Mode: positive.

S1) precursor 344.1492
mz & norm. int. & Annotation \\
344.1493 & 100 & C19H22NO5+ precursor \\
298.1074 & 75 & C17H16NO4+ loss of C2H6O \\
312.1231 & 59 & C18H18NO4+ loss of CH4O \\
198.0914 & 52 & C13H12NO+ loss of C6H10O4 \\
266.0812 & 35 & C16H12NO3+ loss of C3H10O2 \\
240.1019 & 16 & C15H14NO2+ loss of C4H8O3 \\
133.0861 & 3 &  \\
297.9323 & 3 &  \\
327.2016 & 2 &  \\
312.1604 & 2 &  \\
89.0602 & 2 &  \\
140.0684 & 2 &  \\
266.0523 & 2 &  \\
Assignment: The ion is C19H22NO5+. Observed at 2.8 min.

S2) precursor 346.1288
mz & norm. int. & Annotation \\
300.0868 & 100 & C16H14NO5+ loss of C2H6O \\
214.0864 & 25 & C13H12NO2+ loss of C5H8O4 \\
318.0976 & 21 & C16H16NO6+ loss of C2H4 \\
90.9773 & 21 &  \\
228.1021 & 20 & C14H14NO2+ loss of C4H6O4 \\
256.0970 & 9 & C15H14NO3+ loss of C3H6O3 \\
236.9071 & 4 &  \\
188.1074 & 4 & C12H14NO+ loss of C6H6O5 \\
200.1068 & 3 &  \\
238.0858 & 3 &  \\
184.1127 & 2 &  \\
323.0188 & 2 &  \\
Assignment: Ion C18H20NO6+; neutral C18H19NO6, RDBE 10; structure open. Observed at 2.9 min.

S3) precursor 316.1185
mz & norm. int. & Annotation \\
272.1281 & 100 & C16H18NO3+ loss of CO2 \\
240.1020 & 96 & C15H14NO2+ loss of C2H4O3 \\
198.0914 & 48 & C13H12NO+ loss of C4H6O4 \\
316.1183 & 24 & C17H18NO5+ precursor \\
293.0736 & 6 &  \\
298.1063 & 3 &  \\
284.0917 & 2 &  \\
Assignment: Best ion formula, uncertain: C17H18NO5+. Observed at 2.2 min.

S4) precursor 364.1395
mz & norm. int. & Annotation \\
364.1392 & 100 & C18H22NO7+ precursor \\
216.1021 & 29 & C13H14NO2+ loss of C5H8O5 \\
222.1127 & 15 & C12H16NO3+ loss of C6H6O4 \\
176.1071 & 12 & C11H14NO+ loss of C7H8O6 \\
250.1078 & 10 & C13H16NO4+ loss of C5H6O3 \\
204.1022 & 8 & C12H14NO2+ loss of C6H8O5 \\
188.1070 & 4 & C12H14NO+ loss of C6H8O6 \\
258.1485 & 3 & C16H20NO2+ loss of C2H2O5 \\
217.1098 & 3 &  \\
292.1178 & 2 & C15H18NO5+ loss of C3H4O2 \\
218.1181 & 2 & C13H16NO2+ loss of C5H6O5 \\
194.0815 & 2 & C10H12NO3+ loss of C8H10O4 \\
318.0971 & 2 & C16H16NO6+ loss of C2H6O \\
90.9773 & 2 &  \\
256.0971 & 2 & C15H14NO3+ loss of C3H8O4 \\
232.0966 & 2 & C13H14NO3+ loss of C5H8O4 \\
212.1076 & 1 & C14H14NO+ loss of C4H8O6 \\
336.1065 & 1 &  \\
229.1103 & 1 &  \\
272.0916 & 1 &  \\
230.1165 & 1 &  \\
313.3460 & 1 &  \\
Assignment: Level 4: C18H22NO7+. Observed at 3.1 min.

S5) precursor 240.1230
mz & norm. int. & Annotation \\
222.1126 & 100 & C12H16NO3+ loss of H2O \\
240.1228 & 23 & C12H18NO4+ precursor \\
163.0992 & 11 & C10H13NO+• \\
180.1021 & 8 & C10H14NO2+ loss of C2H4O2 \\
194.1177 & 5 & C11H16NO2+ loss of CH2O2 \\
162.0914 & 3 &  \\
194.0814 & 3 &  \\
208.0970 & 3 &  \\
Assignment: C12H18NO4+; most likely C12H17NO4 as [M+H]+. No structure assigned. Observed at 1.9 min.

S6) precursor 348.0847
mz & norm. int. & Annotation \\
348.0844 & 100 & C18H15NNaO5+ precursor \\
320.0531 & 25 & C16H11NNaO5+ loss of C2H4 \\
276.0634 & 16 & C15H11NNaO3+ loss of C3H4O2 \\
90.9773 & 1 &  \\
276.0938 & 1 &  \\
Assignment: C18H15NNaO5+; most likely C18H15NO5 as [M+Na]+. No structure assigned. Another ion of the same compound would help confirm this. Observed at 3.0 min.

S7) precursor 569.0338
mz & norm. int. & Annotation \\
156.0114 & 100 &  \\
285.0208 & 83 &  \\
108.0448 & 18 & C6H6NO+ \\
92.0500 & 10 & C6H6N+ \\
432.9414 & 6 &  \\
130.0168 & 3 &  \\
364.9539 & 3 &  \\
Assignment: The ion is C20H19Cl2N8O4S2+. Class: Benzene and substituted derivatives. Observed at 2.7 min.

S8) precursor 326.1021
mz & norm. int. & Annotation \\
326.1024 & 100 & C18H16NO5+ precursor \\
298.0712 & 87 & C16H12NO5+ loss of C2H4 \\
254.0812 & 31 & C15H12NO3+ loss of C3H4O2 \\
280.0608 & 7 & C16H10NO4+ loss of C2H6O \\
226.0871 & 2 &  \\
Assignment: C18H16NO5+; most likely C18H15NO5 as [M+H]+. No structure assigned. Observed at 3.0 min.

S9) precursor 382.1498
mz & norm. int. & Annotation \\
382.1497 & 100 & C18H24NO8+ precursor \\
364.1392 & 79 & C18H22NO7+ loss of H2O \\
336.1078 & 56 & C16H18NO7+ loss of C2H6O \\
292.1180 & 20 & C15H18NO5+ loss of C3H6O3 \\
138.0552 & 10 & C7H8NO2+ \\
151.0993 & 9 & C9H13NO+• \\
300.0873 & 9 & C16H14NO5+ loss of C2H10O3 \\
274.1073 & 9 & C15H16NO4+ loss of C3H8O4 \\
318.0971 & 7 & C16H16NO6+ loss of C2H8O2 \\
121.0651 & 7 & C8H9O+ \\
346.1271 & 5 &  \\
230.1168 & 4 &  \\
246.1118 & 4 &  \\
256.0970 & 3 & C15H14NO3+ loss of C3H10O5 \\
189.0553 & 3 &  \\
318.1345 & 2 &  \\
178.0865 & 2 &  \\
228.1026 & 2 &  \\
213.0396 & 2 &  \\
98.0604 & 2 &  \\
302.1382 & 2 &  \\
272.0915 & 2 &  \\
Assignment: C18H24NO8+; most likely C18H23NO8 as [M+H]+. No structure assigned. Observed at 1.9 min.

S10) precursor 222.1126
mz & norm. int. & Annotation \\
222.1126 & 100 & C12H16NO3+ precursor \\
194.1178 & 23 & C11H16NO2+ loss of CO \\
163.0993 & 13 & C10H13NO+• \\
162.0913 & 7 & C10H12NO+ loss of C2H4O2 \\
135.1046 & 5 & C9H13N+• \\
164.1073 & 4 & C10H14NO+ loss of C2H2O2 \\
111.9686 & 2 &  \\
134.0964 & 2 & C9H12N+ loss of C3H4O3 \\
139.9633 & 2 &  \\
90.9772 & 2 &  \\
157.9739 & 2 &  \\
191.0942 & 2 &  \\
190.0861 & 1 & C11H12NO2+ loss of CH4O \\
91.9808 & 1 &  \\
110.0967 & 1 &  \\
148.0759 & 1 &  \\
138.0918 & 1 &  \\
Assignment: The ion is C12H16NO3+. Observed at 0.6 min.

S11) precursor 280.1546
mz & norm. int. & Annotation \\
262.1439 & 100 & C15H20NO3+ loss of H2O \\
280.1544 & 45 & C15H22NO4+ precursor \\
234.1126 & 38 & C13H16NO3+ loss of C2H6O \\
164.1071 & 13 & C10H14NO+ loss of C5H8O3 \\
84.9603 & 4 &  \\
190.1229 & 2 &  \\
90.9773 & 2 &  \\
Assignment: The ion is C15H22NO4+. Observed at 1.9 min.

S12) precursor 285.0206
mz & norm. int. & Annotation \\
156.0113 & 100 & C6H6NO2S+ from *S(=O)(=O)c1ccc(N)cc1 \\
108.0447 & 33 & C6H6NO+ loss of C4H4ClN3OS \\
92.0500 & 20 & C6H6N+ from *c1ccc(N)cc1 \\
285.0205 & 19 & C10H10ClN4O2S+ precursor \\
130.0168 & 4 & C4H5ClN3+ from *Nc1ccc(Cl)nn1 \\
Assignment: Sulfachloropyridazine, C10H9ClN4O2S, [M+H]+, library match (level 2). SMILES Nc1ccc(S(=O)(=O)Nc2ccc(Cl)nn2)cc1. Observed at 2.7 min.

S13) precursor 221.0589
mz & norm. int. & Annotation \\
221.0588 & 100 & C10H10ClN4+ precursor \\
186.0900 & 38 & C10H10N4+• \\
185.0822 & 14 & C10H9N4+ loss of HCl \\
108.0685 & 4 & C6H8N2+• \\
107.0607 & 1 &  \\
169.0634 & 1 &  \\
Assignment: C10H10ClN4+; most likely C10H9ClN4 as [M+H]+. No structure assigned. Observed at 2.7 min.
Possible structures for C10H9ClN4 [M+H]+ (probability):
  4-N-(6-chloropyridazin-3-yl)benzene-1,4-diamine, Nc1ccc(Nc2ccc(Cl)nn2)cc1, p=0.29
  4-N-(5-chloropyrimidin-2-yl)benzene-1,4-diamine, Nc1ccc(Nc2ncc(Cl)cn2)cc1, p=0.04
  Nc1ccc(Nc2nccc(Cl)n2)cc1 (in silico), p=0.03
  not listed, p=0.64

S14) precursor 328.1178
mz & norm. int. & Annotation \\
310.1074 & 100 & C18H16NO4+ loss of H2O \\
238.0863 & 68 & C15H12NO2+ loss of C3H6O3 \\
282.0760 & 60 & C16H12NO4+ loss of C2H6O \\
328.1178 & 51 & C18H18NO5+ precursor \\
284.1289 & 18 & C17H18NO3+ loss of CO2 \\
210.0549 & 7 & C13H8NO2+ loss of C5H10O3 \\
256.0964 & 5 & C15H14NO3+ loss of C3H4O2 \\
212.1070 & 4 & C14H14NO+ loss of C4H4O4 \\
210.0904 & 3 &  \\
313.3918 & 3 &  \\
263.9294 & 2 &  \\
Assignment: C18H18NO5+; most likely C18H17NO5 as [M+H]+. No structure assigned. Observed at 2.2 min.

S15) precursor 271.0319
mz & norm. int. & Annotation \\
156.0115 & 100 & C6H6NO2S+ from *S(=O)(=O)c1ccc(N)cc1 \\
108.0448 & 31 & C6H6NO+ loss of C3H5N3OS2 \\
271.0320 & 14 & C9H11N4O2S2+ precursor \\
92.0500 & 14 & C6H6N+ from *c1ccc(N)cc1 \\
110.0604 & 3 & C6H8NO+ loss of C3H3N3OS2 \\
116.0280 & 2 & C3H6N3S+ loss of C6H5NO2S \\
Assignment: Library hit: sulfamethizole; C9H10N4O2S2; [M+H]+; Cc1nnc(NS(=O)(=O)c2ccc(N)cc2)s1. Observed at 2.5 min.

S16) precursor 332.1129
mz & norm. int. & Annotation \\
332.1128 & 100 & C17H18NO6+ precursor \\
272.0915 & 24 & C15H14NO4+ loss of C2H4O2 \\
290.1025 & 21 & C15H16NO5+ loss of C2H2O \\
194.1178 & 21 &  \\
300.0865 & 13 & C16H14NO5+ loss of CH4O \\
201.1144 & 12 & C13H15NO+• \\
318.0974 & 10 & C16H16NO6+ loss of CH2 \\
162.0919 & 9 & C10H12NO+ loss of C7H6O5 \\
244.0971 & 7 & C14H14NO3+ loss of C3H4O3 \\
170.0815 & 7 & C8H12NO3+ loss of C9H6O3 \\
255.0889 & 6 & C15H13NO3+• \\
228.1019 & 5 & C14H14NO2+ loss of C3H4O4 \\
245.1050 & 5 & C14H15NO3+• \\
142.0867 & 5 & C7H12NO2+ loss of C10H6O4 \\
273.0997 & 5 & C15H15NO4+• \\
200.1072 & 4 & C13H14NO+ loss of C4H4O5 \\
172.1116 & 3 & C12H14N+ loss of C5H4O6 \\
217.1102 & 3 & C13H15NO2+• \\
134.0970 & 3 & C9H12N+ loss of C8H6O6 \\
267.9002 & 3 &  \\
189.1147 & 3 & C12H15NO+• \\
173.0833 & 2 &  \\
Assignment: Best ion formula, uncertain: C17H18NO6+. Observed at 2.9 min.

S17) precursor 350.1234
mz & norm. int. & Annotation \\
350.1234 & 100 & C17H20NO7+ precursor \\
332.1129 & 87 & C17H18NO6+ loss of H2O \\
272.0921 & 11 & C15H14NO4+ loss of C2H6O3 \\
194.1177 & 7 & C11H16NO2+ loss of C6H4O5 \\
290.1035 & 7 & C15H16NO5+ loss of C2H4O2 \\
268.0615 & 7 & C15H10NO4+ loss of C2H10O3 \\
170.0816 & 4 & C8H12NO3+ loss of C9H8O4 \\
90.9771 & 4 &  \\
201.1158 & 3 &  \\
277.1809 & 3 &  \\
237.2188 & 2 &  \\
217.8789 & 2 &  \\
215.1856 & 2 &  \\
Assignment: Formula C17H19NO7 ([M+H]+), rings plus double bonds: 9. No structure assigned. Observed at 2.9 min.

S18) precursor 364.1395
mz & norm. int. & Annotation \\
318.0973 & 100 & C16H16NO6+ loss of C2H6O \\
336.1078 & 53 & C16H18NO7+ loss of C2H4 \\
274.1073 & 42 & C15H16NO4+ loss of C3H6O3 \\
228.0656 & 37 & C13H10NO3+ loss of C5H12O4 \\
256.0968 & 35 & C15H14NO3+ loss of C3H8O4 \\
188.1070 & 22 & C12H14NO+ loss of C6H8O6 \\
246.0762 & 15 & C13H12NO4+ loss of C5H10O3 \\
178.0863 & 14 & C10H12NO2+ loss of C8H10O5 \\
228.1007 & 12 & C11H16O5+• \\
206.1175 & 9 & C12H16NO2+ loss of C6H6O5 \\
364.1418 & 8 & C18H22NO7+ precursor \\
346.1283 & 6 & C18H20NO6+ loss of H2O \\
300.0866 & 6 & C16H14NO5+ loss of C2H8O2 \\
180.1019 & 5 & C10H14NO2+ loss of C8H8O5 \\
212.1067 & 4 & C14H14NO+ loss of C4H8O6 \\
272.0912 & 4 &  \\
164.1073 & 3 &  \\
284.1278 & 3 &  \\
292.1183 & 3 &  \\
151.0991 & 3 &  \\
Assignment: C18H22NO7+; most likely C18H21NO7 as [M+H]+. No structure assigned. Observed at 2.3 min.

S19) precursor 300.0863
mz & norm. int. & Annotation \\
300.0868 & 100 & C16H14NO5+ precursor \\
272.0916 & 13 & C15H14NO4+ loss of CO \\
282.0762 & 6 & C16H12NO4+ loss of H2O \\
238.0865 & 4 & C15H12NO2+ loss of CH2O3 \\
283.1756 & 3 &  \\
253.8814 & 3 &  \\
89.0603 & 3 &  \\
133.0859 & 2 &  \\
196.0759 & 2 & C13H10NO+ loss of C3H4O4 \\
210.0919 & 2 & C14H12NO+ loss of C2H2O4 \\
197.8914 & 2 &  \\
215.9019 & 2 &  \\
258.0764 & 2 & C14H12NO4+ loss of C2H2O \\
235.9135 & 1 &  \\
198.0906 & 1 &  \\
226.0878 & 1 &  \\
240.0648 & 1 &  \\
170.0969 & 1 & C12H12N+ loss of C4H2O5 \\
259.0865 & 1 &  \\
Assignment: The ion is C16H14NO5+. Observed at 3.2 min.

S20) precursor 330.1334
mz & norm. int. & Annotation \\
286.1438 & 100 & C17H20NO3+ loss of CO2 \\
240.1020 & 99 & C15H14NO2+ loss of C3H6O3 \\
198.0915 & 42 & C13H12NO+ loss of C5H8O4 \\
330.1335 & 22 & C18H20NO5+ precursor \\
90.9772 & 14 &  \\
220.9344 & 9 &  \\
258.1118 & 5 &  \\
284.0921 & 4 &  \\
312.1230 & 3 &  \\
237.9085 & 2 &  \\
Assignment: C18H20NO5+; most likely C18H19NO5 as [M+H]+. No structure assigned. Observed at 2.4 min.

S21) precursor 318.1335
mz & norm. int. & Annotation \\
290.1023 & 100 & C15H16NO5+ loss of C2H4 \\
272.0917 & 59 & C15H14NO4+ loss of C2H6O \\
228.1019 & 11 & C14H14NO2+ loss of C3H6O3 \\
200.1071 & 8 & C13H14NO+ loss of C4H6O4 \\
318.1337 & 6 & C17H20NO5+ precursor \\
274.1078 & 4 &  \\
244.0970 & 3 &  \\
295.0725 & 3 &  \\
188.1069 & 3 &  \\
230.9568 & 2 &  \\
212.9456 & 2 &  \\
228.0672 & 2 &  \\
Assignment: C17H20NO5+; most likely C17H19NO5 as [M+H]+. No structure assigned. Observed at 2.3 min.

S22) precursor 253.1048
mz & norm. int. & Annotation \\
253.1046 & 100 & C11H18NaO5+ precursor \\
193.0836 & 48 & C9H14NaO3+ loss of C2H4O2 \\
197.1174 & 18 &  \\
208.9837 & 11 &  \\
111.0810 & 9 & C7H11O+ loss of C4H7NaO4 \\
179.1075 & 6 & C11H15O2+ loss of H3NaO3 \\
141.0548 & 6 & C7H9O3+ loss of C4H9NaO2 \\
93.0702 & 5 & C7H9+ loss of C4H9NaO5 \\
235.1325 & 4 &  \\
235.0966 & 4 &  \\
176.8674 & 2 &  \\
83.0115 & 2 & C2H4NaO2+ loss of C9H14O3 \\
Assignment: C11H18NaO5+; most likely C11H18O5 as [M+Na]+. No structure assigned. Observed at 3.0 min.

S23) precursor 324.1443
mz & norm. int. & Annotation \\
234.1125 & 100 & C13H16NO3+ loss of C3H6O3 \\
262.1439 & 55 & C15H20NO3+ loss of CH2O3 \\
164.1071 & 44 & C10H14NO+ loss of C6H8O5 \\
280.1544 & 35 & C15H22NO4+ loss of CO2 \\
324.1442 & 32 & C16H22NO6+ precursor \\
216.1020 & 17 & C13H14NO2+ loss of C3H8O4 \\
188.1070 & 5 & C12H14NO+ loss of C4H8O5 \\
190.1228 & 5 & C12H16NO+ loss of C4H6O5 \\
233.1046 & 4 &  \\
206.1175 & 4 &  \\
252.1230 & 3 &  \\
Assignment: Best ion formula, uncertain: C16H22NO6+. Observed at 1.6 min.

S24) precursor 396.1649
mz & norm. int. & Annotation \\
368.1710 & 100 & C18H26NO7+ loss of CO \\
350.1598 & 62 & C18H24NO6+ loss of CH2O2 \\
204.1022 & 57 & C12H14NO2+ loss of C7H12O6 \\
186.0914 & 47 & C12H12NO+ \\
300.0870 & 30 & C16H14NO5+ loss of C3H12O3 \\
396.1695 & 25 & C19H26NO8+ precursor \\
222.1126 & 24 & C12H16NO3+ loss of C7H10O5 \\
250.1077 & 22 & C13H16NO4+ loss of C6H10O4 \\
378.1552 & 19 & C19H24NO7+ loss of H2O \\
176.1072 & 18 & C11H14NO+ \\
178.0865 & 16 & C10H12NO2+ \\
256.0974 & 16 &  \\
332.1128 & 13 & C17H18NO6+ loss of C2H8O2 \\
304.1177 & 13 & C16H18NO5+ loss of C3H8O3 \\
228.1027 & 13 & C14H14NO2+ loss of C5H12O6 \\
346.1287 & 12 & C18H20NO6+ loss of CH6O2 \\
332.1499 & 12 & C18H22NO5+ loss of CH2O2 + H2O \\
272.0924 & 12 &  \\
248.1281 & 12 & C14H18NO3+ loss of C5H8O5 \\
160.1126 & 10 & C11H14N+ \\
194.1178 & 10 & C11H16NO2+ \\
188.1077 & 8 & C12H14NO+ \\
Assignment: C19H26NO8+; most likely C19H25NO8 as [M+H]+. No structure assigned. Observed at 3.0 min.

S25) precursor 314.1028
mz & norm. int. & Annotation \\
296.0917 & 100 & C17H14NO4+ loss of H2O \\
238.0864 & 73 & C15H12NO2+ loss of C2H4O3 \\
282.0762 & 69 & C16H12NO4+ loss of CH4O \\
103.0395 & 16 & C4H7O3+ \\
314.1018 & 13 & C17H16NO5+ precursor \\
89.0602 & 11 &  \\
270.1118 & 10 &  \\
90.9773 & 9 &  \\
268.0974 & 7 & C16H14NO3+ loss of CH2O2 \\
297.1547 & 7 &  \\
133.0862 & 6 &  \\
249.9033 & 6 &  \\
87.0446 & 5 & C4H7O2+ \\
131.0705 & 4 &  \\
248.9009 & 4 &  \\
267.9178 & 4 &  \\
210.0550 & 4 &  \\
177.1122 & 3 &  \\
210.0913 & 3 &  \\
269.1593 & 3 &  \\
175.0968 & 3 &  \\
268.0606 & 3 &  \\
Assignment: C17H16NO5+; most likely C17H15NO5 as [M+H]+. No structure assigned. Observed at 2.0 min.

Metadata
Instrument: Q Exactive
Preparation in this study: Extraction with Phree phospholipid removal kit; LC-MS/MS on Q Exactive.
Study design: Non-targeted metabolomics of mouse fecal and plasma samples from a prebiotic (inulin) feeding study.
Sample: run type: pooled QC
Data set: Plasma and Fecal Samples
Keywords: metabolomics, plasma
